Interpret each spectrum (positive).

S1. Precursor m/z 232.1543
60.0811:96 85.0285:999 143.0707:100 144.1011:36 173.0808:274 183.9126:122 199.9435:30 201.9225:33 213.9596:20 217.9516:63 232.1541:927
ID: [M+H]+ of CAR 4:0, C11H21NO4 (rule-based lipid annotation). Observed at 4.4 min. Collision energy 32.
Annotated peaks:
  60.0811: C3H10N+
  85.0285: C4H5O2+
  143.0707: C7H11O3+
  173.0808: C8H13O4+
  232.1541: precursor

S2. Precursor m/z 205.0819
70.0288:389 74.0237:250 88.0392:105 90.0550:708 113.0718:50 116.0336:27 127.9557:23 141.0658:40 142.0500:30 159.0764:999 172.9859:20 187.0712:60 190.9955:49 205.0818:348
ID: Composition C7H13N2O5+; not identified further. Observed at 4.4 min. Collision energy 32.
Annotated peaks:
  70.0288: C3H4NO+
  74.0237: C2H4NO2+
  88.0392: C3H6NO2+
  90.0550: C3H8NO2+
  113.0718: C5H9N2O+
  159.0764: C6H11N2O3+
  187.0712: C7H11N2O4+
  205.0818: precursor

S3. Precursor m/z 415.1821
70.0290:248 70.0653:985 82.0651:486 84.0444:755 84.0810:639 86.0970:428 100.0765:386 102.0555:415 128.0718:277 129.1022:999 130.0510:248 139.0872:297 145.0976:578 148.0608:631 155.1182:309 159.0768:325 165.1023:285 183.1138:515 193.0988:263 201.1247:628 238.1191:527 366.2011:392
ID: Composition C17H27N4O8+; not identified further. Another ion of the same compound would help confirm this. Observed at 4.4 min. Collision energy 32.
Annotated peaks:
  70.0290: C3H4NO+
  70.0653: C4H8N+
  82.0651: C5H8N+
  84.0444: C4H6NO+
  84.0810: C5H10N+
  86.0970: C5H12N+
  100.0765: C5H10NO+
  102.0555: C4H8NO2+
  129.1022: C6H13N2O+
  139.0872: C7H11N2O+
  145.0976: C6H13N2O2+
  148.0608: C5H10NO4+
  155.1182: C8H15N2O+
  159.0768: C6H11N2O3+
  165.1023: C9H13N2O+
  183.1138: C9H15N2O2+
  238.1191: C11H16N3O3+

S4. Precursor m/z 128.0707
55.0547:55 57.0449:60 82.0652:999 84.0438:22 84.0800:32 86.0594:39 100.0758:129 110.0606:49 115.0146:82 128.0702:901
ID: Composition C6H10NO2+; not identified further. Likely class: Carboxylic acids and derivatives. Observed at 4.4 min. Collision energy 32.
Ranked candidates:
  0.12 2,3,4,5-tetrahydropyridine-2-carboxylic acid, O=C(O)C1CCCC=N1 as [M+H]+
  0.06 O=C(O)C1CCC(O)CN1 as [M+H-H2O]+
  0.04 Allysine, NC(CCCC=O)C(=O)O as [M+H-H2O]+
  0.78 not listed
Annotated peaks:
  55.0547: C4H7+
  82.0652: C5H8N+
  100.0758: C5H10NO+
  110.0606: C6H8NO+
  128.0702: precursor

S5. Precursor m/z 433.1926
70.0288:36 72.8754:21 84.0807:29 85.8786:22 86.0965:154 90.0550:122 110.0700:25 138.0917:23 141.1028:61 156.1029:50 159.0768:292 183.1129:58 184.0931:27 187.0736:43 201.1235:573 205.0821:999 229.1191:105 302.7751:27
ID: Ion C17H29N4O9+, likely [M+H]+ of C17H28N4O9; structure open. Likely class: Polypeptides. Observed at 4.4 min. Collision energy 32.
Annotated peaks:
  86.0965: C5H12N+
  90.0550: C3H8NO2+
  141.1028: C7H13N2O+
  156.1029: C8H14NO2+
  159.0768: C6H11N2O3+
  183.1129: C9H15N2O2+
  201.1235: C9H17N2O3+
  205.0821: C7H13N2O5+
  229.1191: C10H17N2O4+

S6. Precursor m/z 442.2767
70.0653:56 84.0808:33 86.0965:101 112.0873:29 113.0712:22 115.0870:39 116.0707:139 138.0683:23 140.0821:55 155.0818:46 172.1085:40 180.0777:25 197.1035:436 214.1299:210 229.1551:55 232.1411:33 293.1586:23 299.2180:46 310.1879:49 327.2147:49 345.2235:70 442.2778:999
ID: Ion C19H36N7O5+, likely [M+H]+ of C19H35N7O5; structure open. Observed at 4.4 min. Collision energy 32.
Annotated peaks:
  70.0653: C4H8N+
  84.0808: C5H10N+
  86.0965: C5H12N+
  112.0873: C5H10N3+
  113.0712: C5H9N2O+
  115.0870: C5H11N2O+
  116.0707: C5H10NO2+
  140.0821: C6H10N3O+
  155.0818: C7H11N2O2+
  172.1085: C7H14N3O2+
  180.0777: C8H10N3O2+
  197.1035: C8H13N4O2+
  214.1299: C8H16N5O2+
  229.1551: C11H21N2O3+
  232.1411: C8H18N5O3+
  310.1879: C14H24N5O3+
  327.2147: C14H27N6O3+
  345.2235: C14H29N6O4+
  442.2778: precursor

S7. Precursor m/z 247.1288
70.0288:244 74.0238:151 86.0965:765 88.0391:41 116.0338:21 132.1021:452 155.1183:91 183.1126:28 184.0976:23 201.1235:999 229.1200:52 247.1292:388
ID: Ion C10H19N2O5+, likely [M+H]+ of C10H18N2O5; structure open. Observed at 4.4 min. Collision energy 32.
Ranked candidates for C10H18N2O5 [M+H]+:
  0.43 beta-Aspartylleucine, CC(C)CC(NC(=O)CC(N)C(=O)O)C(=O)O
  0.03 Asp-Ile, CCC(C)C(NC(=O)C(N)CC(=O)O)C(=O)O
  0.54 not listed
Annotated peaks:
  70.0288: C3H4NO+
  74.0238: C2H4NO2+
  86.0965: C5H12N+
  88.0391: C3H6NO2+
  132.1021: C6H14NO2+
  155.1183: C8H15N2O+
  201.1235: C9H17N2O3+
  247.1292: precursor

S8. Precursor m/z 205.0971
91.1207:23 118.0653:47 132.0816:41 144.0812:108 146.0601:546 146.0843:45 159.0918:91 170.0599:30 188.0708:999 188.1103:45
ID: C11H12N2O2, seen as [M+H]+. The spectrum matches Tryptophan, NC(Cc1c[nH]c2ccccc12)C(=O)O (MSI level 2). Alternative with the same formula: O=C(O)CNCc1c[nH]c2ccccc12. Class: Organoheterocyclic compounds / Indoles and derivatives. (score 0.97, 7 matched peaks). Observed at 4.5 min. Collision energy 32.
Annotated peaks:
  118.0653: C8H8N+
  132.0816: C9H10N+
  144.0812: C10H10N+
  146.0601: C9H8NO+
  159.0918: C10H11N2+
  170.0599: C11H8NO+
  188.0708: C11H10NO2+

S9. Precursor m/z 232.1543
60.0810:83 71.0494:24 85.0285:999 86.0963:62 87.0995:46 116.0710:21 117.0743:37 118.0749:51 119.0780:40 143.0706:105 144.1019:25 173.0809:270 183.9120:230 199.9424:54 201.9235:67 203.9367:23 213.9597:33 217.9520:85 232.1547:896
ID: Fragments are those of a acylcarnitine. Mass fits CAR 4:0, C11H21NO4, as [M+H]+. Observed at 4.5 min. Collision energy 32.
Annotated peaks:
  60.0810: C3H10N+
  85.0285: C4H5O2+
  86.0963: C5H12N+
  143.0706: C7H11O3+
  173.0809: C8H13O4+
  232.1547: precursor

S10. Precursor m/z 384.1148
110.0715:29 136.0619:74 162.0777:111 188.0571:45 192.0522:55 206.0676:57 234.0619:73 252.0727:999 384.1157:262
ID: [M+H]+ of S-N6-succinyladenosine (C14H17N5O8); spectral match. O=C(O)CC(Nc1ncnc2c1ncn2C1OC(CO)C(O)C1O)C(=O)O. (Nucleosides, nucleotides, and analogues / Purine nucleosides). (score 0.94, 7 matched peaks). Observed at 4.5 min. Collision energy 32.
Annotated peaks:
  136.0619: C5H6N5+ protonated adenine
  162.0777: C7H8N5+
  188.0571: C8H6N5O+
  192.0522: C7H6N5O2+
  206.0676: C8H8N5O2+
  252.0727: C9H10N5O4+ (piece *n1cnc2c(NC(CC(=O)O)C(=O)O)ncnc21)
  384.1157: precursor

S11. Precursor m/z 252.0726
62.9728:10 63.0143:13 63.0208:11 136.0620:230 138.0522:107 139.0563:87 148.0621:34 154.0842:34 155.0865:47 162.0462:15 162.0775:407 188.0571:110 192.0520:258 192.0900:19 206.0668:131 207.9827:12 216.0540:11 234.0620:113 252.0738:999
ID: Composition C9H10N5O4+; not identified further. Likely class: Carboxylic acids and derivatives. Observed at 4.5 min. Collision energy 32.
Annotated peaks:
  136.0620: C5H6N5+
  148.0621: C6H6N5+
  162.0775: C7H8N5+
  188.0571: C8H6N5O+
  192.0520: C7H6N5O2+
  206.0668: C8H8N5O2+
  234.0620: C9H8N5O3+
  252.0738: precursor

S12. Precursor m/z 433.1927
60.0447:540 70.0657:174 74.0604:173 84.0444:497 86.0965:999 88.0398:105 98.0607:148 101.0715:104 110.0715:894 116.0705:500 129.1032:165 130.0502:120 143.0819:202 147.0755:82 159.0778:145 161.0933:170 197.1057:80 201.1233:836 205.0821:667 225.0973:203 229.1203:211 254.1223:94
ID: Ion C17H29N4O9+, likely [M+H]+ of C17H28N4O9; structure open. Likely class: Polypeptides. Observed at 4.5 min. Collision energy 32.
Annotated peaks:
  60.0447: C2H6NO+
  70.0657: C4H8N+
  74.0604: C3H8NO+
  84.0444: C4H6NO+
  86.0965: C5H12N+
  88.0398: C3H6NO2+
  98.0607: C5H8NO+
  101.0715: C4H9N2O+
  110.0715: C5H8N3+
  116.0705: C5H10NO2+
  129.1032: C6H13N2O+
  130.0502: C5H8NO3+
  143.0819: C6H11N2O2+
  201.1233: C9H17N2O3+
  205.0821: C7H13N2O5+
  225.0973: C8H17O7+
  229.1203: C13H15N3O+•

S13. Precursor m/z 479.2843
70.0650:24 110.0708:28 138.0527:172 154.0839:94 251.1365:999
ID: Composition C22H40N4NaO6+; not identified further. Likely class: Carboxylic acids and derivatives. Observed at 4.6 min. Collision energy 32.
Annotated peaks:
  138.0527: C5H9NNaO2+
  154.0839: C6H13NNaO2+
  251.1365: C11H20N2NaO3+

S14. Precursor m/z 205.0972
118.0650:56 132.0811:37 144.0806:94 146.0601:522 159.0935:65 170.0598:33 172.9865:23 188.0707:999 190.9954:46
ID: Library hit: Tryptophan; C11H12N2O2; [M+H]+; c1ccc2c(CC(N)C(=O)O)c[nH]c2c1. Could also be O=C(O)CNCc1c[nH]c2ccccc12. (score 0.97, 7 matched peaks). Observed at 4.6 min. Collision energy 32.
Annotated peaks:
  118.0650: C8H8N+
  132.0811: C9H10N+
  144.0806: C10H10N+
  146.0601: C9H8NO+
  170.0598: C11H8NO+
  188.0707: C11H10NO2+

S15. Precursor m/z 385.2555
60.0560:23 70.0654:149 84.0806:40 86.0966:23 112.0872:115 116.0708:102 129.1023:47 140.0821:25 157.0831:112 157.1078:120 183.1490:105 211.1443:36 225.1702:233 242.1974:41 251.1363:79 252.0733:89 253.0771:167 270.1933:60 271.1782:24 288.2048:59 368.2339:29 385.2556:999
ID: Ion C17H33N6O4+, likely [M+H]+ of C17H32N6O4; structure open. Likely class: Carboxylic acids and derivatives. Observed at 4.6 min. Collision energy 32.
Ranked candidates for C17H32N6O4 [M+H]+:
  0.11 Arg-Ile-Pro, CCC(C)C(NC(=O)C(N)CCCN=C(N)N)C(=O)N1CCCC1C(=O)O
  0.89 not listed
Annotated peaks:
  70.0654: C4H8N+
  84.0806: C5H10N+
  86.0966: C5H12N+
  112.0872: C5H10N3+
  116.0708: C5H10NO2+
  129.1023: C6H13N2O+
  140.0821: C6H10N3O+
  157.1078: C6H13N4O+
  183.1490: C10H19N2O+
  211.1443: C11H19N2O2+
  225.1702: C11H21N4O+
  242.1974: C11H24N5O+
  270.1933: C12H24N5O2+
  385.2556: precursor

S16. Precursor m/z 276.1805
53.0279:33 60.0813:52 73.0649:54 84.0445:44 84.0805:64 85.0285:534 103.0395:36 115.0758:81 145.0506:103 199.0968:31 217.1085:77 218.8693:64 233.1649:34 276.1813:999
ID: CAR 6:0;O, C13H25NO5, [M+H]+; acylcarnitine by its class-specific fragments. Observed at 4.6 min. Collision energy 32.
Annotated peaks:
  60.0813: C3H10N+
  73.0649: C4H9O+
  84.0445: C4H6NO+
  84.0805: C5H10N+
  85.0285: C4H5O2+
  103.0395: C4H7O3+
  115.0758: C6H11O2+
  145.0506: C6H9O4+
  199.0968: C10H15O4+
  276.1813: precursor

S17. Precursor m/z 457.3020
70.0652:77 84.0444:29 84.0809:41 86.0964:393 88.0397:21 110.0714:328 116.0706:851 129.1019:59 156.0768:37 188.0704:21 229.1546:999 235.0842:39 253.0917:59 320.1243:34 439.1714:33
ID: Composition C22H41N4O6+; not identified further. Likely class: Carboxylic acids and derivatives. Observed at 4.6 min. Collision energy 32.
Annotated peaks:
  70.0652: C4H8N+
  84.0809: C5H10N+
  86.0964: C5H12N+
  110.0714: C5H8N3+
  116.0706: C5H10NO2+
  129.1019: C6H13N2O+
  229.1546: C11H21N2O3+

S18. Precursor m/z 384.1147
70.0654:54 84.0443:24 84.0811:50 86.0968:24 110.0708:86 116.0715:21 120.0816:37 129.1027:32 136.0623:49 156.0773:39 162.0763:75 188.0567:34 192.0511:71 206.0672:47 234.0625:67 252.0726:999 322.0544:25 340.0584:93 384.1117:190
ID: Formula C14H17N5O8, ion [M+H]+. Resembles S-N6-succinyladenosine (O=C(O)CC(Nc1ncnc2c1ncn2C1OC(CO)C(O)C1O)C(=O)O) but not peak for peak; possibly an isomer. Belongs to Nucleosides, nucleotides, and analogues > Purine nucleosides. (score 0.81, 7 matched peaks). Observed at 4.6 min. Collision energy 32.
Annotated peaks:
  136.0623: C5H6N5+
  162.0763: C6H12NO4+
  188.0567: C8H6N5O+
  206.0672: C8H8N5O2+
  234.0625: C9H8N5O3+
  252.0726: C9H10N5O4+
  384.1117: precursor

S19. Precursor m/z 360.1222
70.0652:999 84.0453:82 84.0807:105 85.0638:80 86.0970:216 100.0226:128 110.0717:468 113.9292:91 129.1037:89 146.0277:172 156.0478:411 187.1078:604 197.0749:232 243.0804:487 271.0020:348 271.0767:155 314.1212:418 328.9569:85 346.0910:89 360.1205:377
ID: Ion C14H22N3O6S+, likely [M+H]+ of C14H21N3O6S; structure open. Observed at 4.6 min. Collision energy 32.
Annotated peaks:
  70.0652: C4H8N+
  84.0453: C4H6NO+
  84.0807: C5H10N+
  86.0970: C5H12N+
  100.0226: C4H6NS+
  110.0717: C5H8N3+
  146.0277: C5H8NO2S+
  156.0478: C7H10NOS+
  187.1078: C8H15N2O3+
  197.0749: C9H13N2OS+
  243.0804: C10H15N2O3S+
  271.0767: C14H13N3OS+•
  360.1205: precursor

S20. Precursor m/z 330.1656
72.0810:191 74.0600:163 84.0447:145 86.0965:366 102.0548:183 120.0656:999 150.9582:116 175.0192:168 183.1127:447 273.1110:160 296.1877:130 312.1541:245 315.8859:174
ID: Composition C14H24N3O6+; not identified further. Observed at 4.6 min. Collision energy 32.
Annotated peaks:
  72.0810: C4H10N+
  74.0600: C3H8NO+
  84.0447: C4H6NO+
  86.0965: C5H12N+
  102.0548: C4H8NO2+
  120.0656: C4H10NO3+
  183.1127: C9H15N2O2+

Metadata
Organism: Homo sapiens
Acquired on: Thermo Q Exactive HF-X Orbitrap
Run details: material: seminal plasma; birth outcome: Live birth; clinical group: normal semen quality; chromatography: Reversed phase; Acquity UPLC HSS T3 C18 (100 x 2.1mm, 1.8um); seminal quality: NSQ
Dataset: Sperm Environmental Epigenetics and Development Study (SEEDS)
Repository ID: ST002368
